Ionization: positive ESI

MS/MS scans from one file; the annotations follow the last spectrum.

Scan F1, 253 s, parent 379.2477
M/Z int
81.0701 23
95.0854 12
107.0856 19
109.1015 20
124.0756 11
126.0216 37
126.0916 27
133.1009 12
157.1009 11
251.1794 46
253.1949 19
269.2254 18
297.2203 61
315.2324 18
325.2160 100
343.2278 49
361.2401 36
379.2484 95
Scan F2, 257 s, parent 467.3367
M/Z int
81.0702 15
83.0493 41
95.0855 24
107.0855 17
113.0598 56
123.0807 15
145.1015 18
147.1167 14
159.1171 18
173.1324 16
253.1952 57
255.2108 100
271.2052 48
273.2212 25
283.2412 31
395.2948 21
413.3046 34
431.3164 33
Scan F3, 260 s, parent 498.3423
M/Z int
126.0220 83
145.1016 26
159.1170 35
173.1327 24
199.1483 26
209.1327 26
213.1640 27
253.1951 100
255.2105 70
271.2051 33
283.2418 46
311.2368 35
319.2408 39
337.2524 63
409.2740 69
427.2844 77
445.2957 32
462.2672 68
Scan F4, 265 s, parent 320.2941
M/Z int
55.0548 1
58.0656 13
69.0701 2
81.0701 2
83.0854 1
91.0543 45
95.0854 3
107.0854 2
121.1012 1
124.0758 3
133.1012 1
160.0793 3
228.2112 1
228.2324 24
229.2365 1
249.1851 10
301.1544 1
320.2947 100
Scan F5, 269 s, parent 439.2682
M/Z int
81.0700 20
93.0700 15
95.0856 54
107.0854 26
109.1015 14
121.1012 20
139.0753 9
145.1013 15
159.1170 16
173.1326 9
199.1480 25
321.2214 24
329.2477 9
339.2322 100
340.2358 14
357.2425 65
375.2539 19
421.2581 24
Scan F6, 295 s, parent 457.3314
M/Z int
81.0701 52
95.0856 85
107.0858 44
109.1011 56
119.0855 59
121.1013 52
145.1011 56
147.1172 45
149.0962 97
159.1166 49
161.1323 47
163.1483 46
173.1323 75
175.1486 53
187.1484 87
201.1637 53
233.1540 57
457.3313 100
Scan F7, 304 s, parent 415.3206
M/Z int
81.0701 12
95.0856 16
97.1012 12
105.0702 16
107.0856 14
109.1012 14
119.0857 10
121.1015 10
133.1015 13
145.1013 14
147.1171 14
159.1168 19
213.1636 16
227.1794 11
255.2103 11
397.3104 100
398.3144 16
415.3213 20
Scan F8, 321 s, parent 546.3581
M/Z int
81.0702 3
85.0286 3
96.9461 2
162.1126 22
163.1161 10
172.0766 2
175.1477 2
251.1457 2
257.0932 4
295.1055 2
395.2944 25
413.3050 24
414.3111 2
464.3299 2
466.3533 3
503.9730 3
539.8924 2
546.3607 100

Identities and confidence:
F1 (379.2477): Ion formula C22H35O5+; adduct and structure open. Class: Steroids and steroid derivatives.
Assigned peaks: 81.0701 = C6H9+; 95.0854 = C7H11+; 107.0856 = C8H11+; 109.1015 = C8H13+; 133.1009 = C10H13+; 157.1009 = C12H13+; 251.1794 = C19H23+; 253.1949 = C19H25+; 269.2254 = C20H29+; 297.2203 = C21H29O+; 315.2324 = C21H31O2+; 325.2160 = C22H29O2+; 343.2278 = C22H31O3+; 379.2484 = C22H35O5+ precursor
F2 (467.3367): Ion formula C27H47O6+; adduct and structure open. Class: Steroids and steroid derivatives.
Assigned peaks: 81.0702 = C6H9+; 83.0493 = C5H7O+; 95.0855 = C7H11+; 107.0855 = C8H11+; 113.0598 = C6H9O2+; 123.0807 = C8H11O+; 145.1015 = C11H13+; 147.1167 = C11H15+; 159.1171 = C12H15+; 173.1324 = C13H17+; 253.1952 = C19H25+; 255.2108 = C19H27+; 273.2212 = C19H29O+; 395.2948 = C27H39O2+; 413.3046 = C27H41O3+; 431.3164 = C27H43O4+
F3 (498.3423): Ion C27H48NO7+, likely [M+NH4]+ of C27H44O7; structure open. Class: Steroids and steroid derivatives.
Assigned peaks: 145.1016 = C11H13+; 159.1170 = C12H15+; 173.1327 = C13H17+; 199.1483 = C15H19+; 209.1327 = C16H17+; 213.1640 = C16H21+; 253.1951 = C19H25+; 255.2105 = C19H27+; 271.2051 = C19H27O+; 337.2524 = C24H33O+; 409.2740 = C27H37O3+; 427.2844 = C27H39O4+; 445.2957 = C27H41O5+
F4 (320.2941): Ion C21H38NO+, likely [M]+ of C21H38NO; structure open. Class: Benzene and substituted derivatives.
Assigned peaks: 58.0656 = C3H8N+; 81.0701 = C6H9+; 91.0543 = C7H7+; 95.0854 = C7H11+; 124.0758 = C7H10NO+; 228.2324 = C14H30NO+; 320.2947 = C21H38NO+ precursor
Chance of each structure for C21H38NO [M]+: benzyl-(12-hydroxydodecyl)-dimethylazanium, C[N+](C)(CCCCCCCCCCCCO)Cc1ccccc1 (0.49); benzyl-(11-hydroxydodecyl)-dimethylazanium, CC(O)CCCCCCCCCC[N+](C)(C)Cc1ccccc1 (0.08); benzyl-(2-hydroxydodecyl)-dimethylazanium, CCCCCCCCCCC(O)C[N+](C)(C)Cc1ccccc1 (0.05); something else (0.38)
F5 (439.2682): Ion C24H39O7+, likely [M+H]+ of C24H38O7; structure open.
Assigned peaks: 81.0700 = C6H9+; 93.0700 = C7H9+; 95.0856 = C7H11+; 107.0854 = C8H11+; 109.1015 = C8H13+; 121.1012 = C9H13+; 139.0753 = C8H11O2+; 145.1013 = C11H13+; 159.1170 = C12H15+; 173.1326 = C13H17+; 199.1480 = C15H19+; 321.2214 = C23H29O+; 329.2477 = C22H33O2+; 339.2322 = C23H31O2+; 357.2425 = C23H33O3+; 375.2539 = C23H35O4+; 421.2581 = C24H37O6+
F6 (457.3314): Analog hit: Asiatic Acid | CC1CCC2(C(=O)O)CCC3(C)C(=CCC4C5(C)CC(O)C(O)C(C)(CO)C5CCC43C)C2C1C | [M+H-H2O]+ | delta -14.0157 | -CH2. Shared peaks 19, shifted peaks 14. Ion formula C29H45O4+. The link is tentative.
Assigned peaks: 81.0701 = C6H9+; 95.0856 = C7H11+; 107.0858 = C8H11+; 109.1011 = C8H13+; 119.0855 = C9H11+; 121.1013 = C9H13+; 145.1011 = C11H13+; 147.1172 = C11H15+; 159.1166 = C12H15+; 161.1323 = C12H17+; 163.1483 = C12H19+; 173.1323 = C13H17+; 175.1486 = C13H19+; 187.1484 = C14H19+; 201.1637 = C15H21+; 233.1540 = C15H21O2+; 457.3313 = C29H45O4+ precursor
F7 (415.3206): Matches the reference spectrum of trihydroxycholestanoic acid. Formula C27H46O5, ion [M+H-2H2O]+, structure C1CC2C3C(O)CC4CC(O)CCC4(C)C3CC(O)C2(C)C1C(C)CCCC(C)C(=O)O. (Steroids and steroid derivatives).
Assigned peaks: 95.0856 = C7H11+; 105.0702 = C8H9+; 107.0856 = C8H11+; 109.1012 = C8H13+; 119.0857 = C9H11+; 121.1015 = C9H13+; 133.1015 = C10H13+; 145.1013 = C11H13+; 147.1171 = C11H15+; 159.1168 = C12H15+; 213.1636 = C16H21+; 227.1794 = C17H23+; 255.2103 = C19H27+; 397.3104 = C27H41O2+; 415.3213 = C27H43O3+ precursor
F8 (546.3581): Ion C30H53NNaO4S+, likely [M+Na]+ of C30H53NO4S; structure open. Another ion of the same compound would help confirm this.
Assigned peaks: 81.0702 = C6H9+; 85.0286 = C4H5O2+; 162.1126 = C7H16NO3+; 175.1477 = C13H19+; 251.1457 = C15H23OS+; 546.3607 = C30H53NNaO4S+ precursor
